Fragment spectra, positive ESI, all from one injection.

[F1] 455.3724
455.3727 100 precursor
399.3460 29 C24H47O4+ (loss of C3H4O)
363.3251 28 C24H43O2+ (loss of C3H8O3)
95.0858 26 C7H11+
57.0705 22 C4H9+
81.0703 20 C6H9+
71.0861 19 C5H11+
109.1014 19 C8H13+
314.2762 18
97.1015 18 C7H13+
Annotation: Ion formula probably C27H51O5+. Confidence 0.78. Eluted at 494 s.

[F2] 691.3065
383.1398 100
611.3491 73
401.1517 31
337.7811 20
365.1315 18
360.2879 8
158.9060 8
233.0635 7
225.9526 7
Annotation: Unknown. Eluted at 360 s.

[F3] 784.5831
184.0730 100 C5H15NO4P+
784.5843 14 precursor
309.2782 10 C20H37O2+
Annotation: Lipid PC 36:3 (C44H82NO8P, [M+H]+); chains and positions are not fixed. Confidence 0.94. Eluted at 459 s.

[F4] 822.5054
215.1274 100 C11H19O4+
89.0601 41 C4H9O2+
259.1534 30 C13H23O5+
133.0853 23 C6H13O3+
303.1807 18 C15H27O6+
337.7339 15
347.2071 9 C17H31O7+
745.6008 9
337.6962 9
745.7196 7
Annotation: Ion C37H76NO18+, likely [M+NH4]+ of C37H72O18; structure open. Confidence 0.92. Eluted at 350 s.
Candidates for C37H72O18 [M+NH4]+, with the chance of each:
O=C(O)CCCCCCCC(=O)OCCOCCOCCOCCOCCOCCOCCOCCOCCOCCOCCOCCOCCOCCO (in silico), p=17%
something else, p=83%

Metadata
Organism: Loropetalum chinense
Instrument: Orbitrap Fusion
Setting: botanical garden, adult live plants
Material: stem
Project: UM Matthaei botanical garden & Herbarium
Tags: Plant peptides
